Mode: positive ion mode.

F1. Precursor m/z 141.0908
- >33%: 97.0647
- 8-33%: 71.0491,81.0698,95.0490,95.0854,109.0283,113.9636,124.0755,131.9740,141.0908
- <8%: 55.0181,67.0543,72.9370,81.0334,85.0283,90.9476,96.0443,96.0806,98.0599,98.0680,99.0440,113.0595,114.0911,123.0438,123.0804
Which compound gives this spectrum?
Assigned ions: 97.0647 C6H9O+, 95.0854 C7H11+, 95.0490 C6H7O+, 81.0698 C6H9+, 71.0491 C4H7O+, 67.0543 C5H7+. Composition C8H13O2+; not identified further. May be an in-source fragment. Estimated probability 0.99. RT 0.5 min.

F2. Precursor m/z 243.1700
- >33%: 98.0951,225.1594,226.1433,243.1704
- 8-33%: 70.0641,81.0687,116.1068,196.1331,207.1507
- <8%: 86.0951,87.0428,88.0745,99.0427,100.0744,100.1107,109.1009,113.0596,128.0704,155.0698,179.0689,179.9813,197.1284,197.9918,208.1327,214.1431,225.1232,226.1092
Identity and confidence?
Composition C12H23N2O3+; not identified further. This ion alone may not settle the call. Estimated probability 0.97. RT 0.5 min.

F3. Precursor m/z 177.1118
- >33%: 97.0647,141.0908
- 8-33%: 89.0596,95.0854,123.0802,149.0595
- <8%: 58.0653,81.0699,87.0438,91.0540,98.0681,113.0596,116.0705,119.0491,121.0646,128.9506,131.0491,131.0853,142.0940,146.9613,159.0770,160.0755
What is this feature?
Fragments: 141.0908 C8H13O2+, 123.0802 C8H11O+, 97.0647 C6H9O+, 95.0854 C7H11+, 89.0596 C4H9O2+, 81.0699 C6H9+. Likely formula C8H16O4 ([M+H]+, ion C8H17O4+). Estimated probability 0.92. RT 0.5 min.
Candidates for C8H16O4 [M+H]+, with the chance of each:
  CC(O)C1(O)CCC(O)OC1C (in silico): 0.18
  2,3-Dihydropyrenophorolic acid, CC(O)CCC(O)CCC(=O)O: 0.04
  something else: 0.78

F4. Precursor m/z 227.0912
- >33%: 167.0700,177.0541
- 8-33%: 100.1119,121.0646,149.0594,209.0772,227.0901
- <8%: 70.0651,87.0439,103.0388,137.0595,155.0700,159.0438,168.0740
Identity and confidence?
Fragments: 177.0541 C10H9O3+, 167.0700 C9H11O3+, 149.0594 C9H9O2+, 121.0646 C8H9O+. Likely formula C11H14O5 ([M+H]+, ion C11H15O5+). Estimated probability 0.98. RT 0.5 min.

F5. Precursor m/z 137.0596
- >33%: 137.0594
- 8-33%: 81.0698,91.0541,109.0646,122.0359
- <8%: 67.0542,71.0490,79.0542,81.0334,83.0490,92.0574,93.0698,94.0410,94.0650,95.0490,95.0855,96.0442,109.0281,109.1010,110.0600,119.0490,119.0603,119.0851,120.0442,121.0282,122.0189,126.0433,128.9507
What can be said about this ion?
Peaks explained: 109.0646 C7H9O+, 91.0541 C7H7+, 81.0698 C6H9+. Composition C8H9O2+; not identified further. Estimated probability 1.00. RT 0.5 min.

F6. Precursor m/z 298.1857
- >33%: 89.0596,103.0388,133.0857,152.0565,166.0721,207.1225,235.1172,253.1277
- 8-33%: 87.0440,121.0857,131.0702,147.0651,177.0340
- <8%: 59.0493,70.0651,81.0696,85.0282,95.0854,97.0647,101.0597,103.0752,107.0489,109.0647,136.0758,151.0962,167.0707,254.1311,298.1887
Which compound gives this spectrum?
Main product ions: 253.1277 C10H21O7+, 103.0388 C4H7O3+. Likely formula C12H24O7 ([M+NH4]+, ion C12H28NO7+). Class: Carboxylic acids and derivatives. Estimated probability 0.94. RT 0.5 min.
Candidates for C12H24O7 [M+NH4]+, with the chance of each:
  CCOC(=O)COCCOCCOCCOCCO: 0.48
  something else: 0.52

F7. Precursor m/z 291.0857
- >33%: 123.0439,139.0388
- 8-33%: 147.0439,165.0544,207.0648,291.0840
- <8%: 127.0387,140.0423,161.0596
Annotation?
Fragments: 165.0544 C9H9O3+, 139.0388 C7H7O3+, 123.0439 C7H7O2+. [M+H]+, C15H14O6, Oc1cc(O)c2c(c1)OC(c1ccc(O)c(O)c1)C(O)C2, epicatechin [level 2] Alternative with the same formula: 3`,4,4`,5,7-Pentahydroxyflavan (Oc1cc(O)c2c(c1)OC(c1ccc(O)c(O)c1)CC2O). RT 0.5 min.

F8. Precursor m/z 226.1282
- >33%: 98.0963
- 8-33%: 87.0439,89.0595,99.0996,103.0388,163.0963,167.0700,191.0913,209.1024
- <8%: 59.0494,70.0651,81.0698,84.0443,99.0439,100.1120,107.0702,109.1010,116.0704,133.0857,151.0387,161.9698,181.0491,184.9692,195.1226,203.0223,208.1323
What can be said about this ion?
Main product ions: 209.1024 C8H17O6+, 191.0913 C8H15O5+, 163.0963 C7H15O4+, 103.0388 C4H7O3+, 89.0595 C4H9O2+, 87.0439 C4H7O2+. Composition C8H20NO6+; not identified further. Estimated probability 0.98. RT 0.6 min.

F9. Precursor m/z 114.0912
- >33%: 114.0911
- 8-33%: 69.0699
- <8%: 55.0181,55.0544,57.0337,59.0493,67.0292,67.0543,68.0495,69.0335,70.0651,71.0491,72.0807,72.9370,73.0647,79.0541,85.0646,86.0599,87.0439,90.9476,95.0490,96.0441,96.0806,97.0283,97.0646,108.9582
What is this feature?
Assigned ions: 97.0646 C6H9O+, 96.0806 C6H10N+, 79.0541 C6H7+, 69.0699 C5H9+, 69.0335 C4H5O+, 68.0495 C4H6N+. Composition C6H12NO+; not identified further. Estimated probability 1.00. RT 0.6 min.

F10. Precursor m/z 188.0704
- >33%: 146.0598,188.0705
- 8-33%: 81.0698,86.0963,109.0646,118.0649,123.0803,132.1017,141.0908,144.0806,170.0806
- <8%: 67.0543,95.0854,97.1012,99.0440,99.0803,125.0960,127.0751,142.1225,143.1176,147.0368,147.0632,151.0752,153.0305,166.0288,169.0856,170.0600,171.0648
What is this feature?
Peaks explained: 146.0598 C9H8NO+, 144.0806 C10H10N+. Composition C11H10NO2+; not identified further. Estimated probability 0.99. RT 0.6 min.

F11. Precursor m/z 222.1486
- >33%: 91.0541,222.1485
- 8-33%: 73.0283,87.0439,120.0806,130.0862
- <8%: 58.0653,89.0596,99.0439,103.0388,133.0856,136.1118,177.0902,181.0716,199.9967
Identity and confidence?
Main product ions: 130.0862 C6H12NO2+, 91.0541 C7H7+. Composition C13H20NO2+; not identified further. May be an in-source fragment. Estimated probability 1.00. RT 0.6 min.

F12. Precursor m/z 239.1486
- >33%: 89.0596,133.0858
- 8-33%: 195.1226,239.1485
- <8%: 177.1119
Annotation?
Assigned ions: 133.0858 C6H13O3+, 89.0596 C4H9O2+. Composition C10H23O6+; not identified further. Estimated probability 1.00. RT 0.6 min.

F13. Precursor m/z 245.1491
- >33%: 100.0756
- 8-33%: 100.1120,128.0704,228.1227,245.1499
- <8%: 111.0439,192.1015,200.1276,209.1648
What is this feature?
Main product ions: 228.1227 C11H18NO4+, 100.1120 C6H14N+, 100.0756 C5H10NO+. Likely formula C11H20N2O4 ([M+H]+, ion C11H21N2O4+). Estimated probability 0.75. RT 0.7 min.

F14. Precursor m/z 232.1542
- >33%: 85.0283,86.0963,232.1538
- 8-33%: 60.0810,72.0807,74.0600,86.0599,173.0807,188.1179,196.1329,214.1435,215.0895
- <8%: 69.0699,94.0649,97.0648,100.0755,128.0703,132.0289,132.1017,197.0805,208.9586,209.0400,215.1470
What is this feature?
Peaks explained: 214.1435 C11H20NO3+, 196.1329 C11H18NO2+, 173.0807 C8H13O4+, 86.0963 C5H12N+, 85.0283 C4H5O2+, 74.0600 C3H8NO+. acylcarnitine; CAR 4:0; C11H21NO4; [M+H]+. RT 0.7 min.

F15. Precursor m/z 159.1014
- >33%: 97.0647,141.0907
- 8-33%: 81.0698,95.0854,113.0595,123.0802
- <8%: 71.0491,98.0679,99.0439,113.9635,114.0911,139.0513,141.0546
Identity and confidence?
Fragment formulas: 141.0907 C8H13O2+, 97.0647 C6H9O+, 95.0854 C7H11+. Likely formula C8H14O3 ([M+H]+, ion C8H15O3+). Estimated probability 0.92. RT 0.7 min.

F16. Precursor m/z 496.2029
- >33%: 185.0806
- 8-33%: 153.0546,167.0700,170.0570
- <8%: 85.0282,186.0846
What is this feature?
Fragment formulas: 185.0806 C9H13O4+, 167.0700 C9H11O3+, 153.0546 C8H9O3+, 85.0282 C4H5O2+. 2-[(3,4,5-trihydroxyoxan-2-yl)oxymethyl]-6-(3,4,5-trimethoxyphenoxy)oxane-3,4,5-triol, C20H30O13, [M+NH4]+, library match (level 2). SMILES C1(O)C(OCC2OC(Oc3cc(OC)c(OC)c(OC)c3)C(O)C(O)C2O)OCC(O)C1O Isomers are not excluded. RT 0.7 min.

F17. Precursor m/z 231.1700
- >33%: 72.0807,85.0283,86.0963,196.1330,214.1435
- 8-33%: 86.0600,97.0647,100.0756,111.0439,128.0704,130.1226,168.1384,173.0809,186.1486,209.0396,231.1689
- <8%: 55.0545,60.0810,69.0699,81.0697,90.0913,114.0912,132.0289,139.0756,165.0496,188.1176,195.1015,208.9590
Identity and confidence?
Main product ions: 214.1435 C11H20NO3+, 86.0963 C5H12N+, 85.0283 C4H5O2+. Tentative composition C11H23N2O3+. Estimated probability 0.81. RT 0.7 min.

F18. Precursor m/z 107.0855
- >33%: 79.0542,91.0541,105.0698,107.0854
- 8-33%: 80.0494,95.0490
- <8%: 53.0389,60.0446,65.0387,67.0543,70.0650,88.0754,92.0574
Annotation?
Fragments: 91.0541 C7H7+, 79.0542 C6H7+, 65.0387 C5H5+. Composition C8H11+; not identified further. May be an in-source fragment. Estimated probability 1.00. RT 0.7 min.

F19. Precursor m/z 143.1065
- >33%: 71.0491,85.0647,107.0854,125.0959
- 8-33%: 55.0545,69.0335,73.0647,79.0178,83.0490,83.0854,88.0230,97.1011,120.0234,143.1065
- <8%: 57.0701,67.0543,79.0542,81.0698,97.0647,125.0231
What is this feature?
Peaks explained: 125.0959 C8H13O+, 107.0854 C8H11+, 97.1011 C7H13+, 85.0647 C5H9O+, 73.0647 C4H9O+, 71.0491 C4H7O+. Likely formula C8H14O2 ([M+H]+, ion C8H15O2+). Estimated probability 0.87. RT 0.8 min.

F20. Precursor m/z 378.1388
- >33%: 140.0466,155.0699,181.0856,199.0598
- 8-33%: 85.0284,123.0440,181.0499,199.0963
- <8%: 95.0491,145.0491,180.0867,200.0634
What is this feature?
Main product ions: 199.0598 C9H11O5+, 155.0699 C8H11O3+. Glucosyringic acid, COc1cc(C(=O)O)cc(OC)c1OC1OC(CO)C(O)C(O)C1O or a close isomer (C15H20O10, [M+NH4]+). Estimated probability 0.94. RT 0.8 min.
Candidates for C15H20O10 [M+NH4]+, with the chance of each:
  Glucosyringic acid, COc1cc(C(=O)O)cc(OC)c1OC1OC(CO)C(O)C(O)C1O: 0.35
  Benzoic acid + 1O, 2MeO, O-Hex, COc1cc(C(=O)OC2OC(CO)C(O)C(O)C2O)cc(OC)c1O: 0.18
  something else: 0.47

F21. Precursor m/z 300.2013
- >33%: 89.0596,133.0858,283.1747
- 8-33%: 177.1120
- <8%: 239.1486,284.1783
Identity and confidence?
Assigned ions: 283.1747 C12H27O7+, 89.0596 C4H9O2+. Hexaethylene glycol, OCCOCCOCCOCCOCCOCCO; C12H26O7, [M+NH4]+. No standard was run. Class: Organooxygen compounds. Estimated probability 0.95. RT 0.9 min.
Candidates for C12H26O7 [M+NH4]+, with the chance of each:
  Hexaethylene glycol, OCCOCCOCCOCCOCCOCCO: 0.95
  something else: 0.05

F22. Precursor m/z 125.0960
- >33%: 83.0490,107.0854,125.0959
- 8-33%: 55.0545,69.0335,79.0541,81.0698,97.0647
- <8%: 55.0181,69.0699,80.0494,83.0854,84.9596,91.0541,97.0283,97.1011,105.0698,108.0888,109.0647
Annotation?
Assigned ions: 107.0854 C8H11+, 83.0490 C5H7O+. Composition C8H13O+; not identified further. May be an in-source fragment. Estimated probability 1.00. RT 0.9 min.

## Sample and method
Source given for the study: built environment
Instrument: Q Exactive
Extract: 50% ethanol
Material: cloth surface swab
Surface location: freezer_room_floor
Method: C18 positive ESI Q Exactive Plus
Setting: research building
Study: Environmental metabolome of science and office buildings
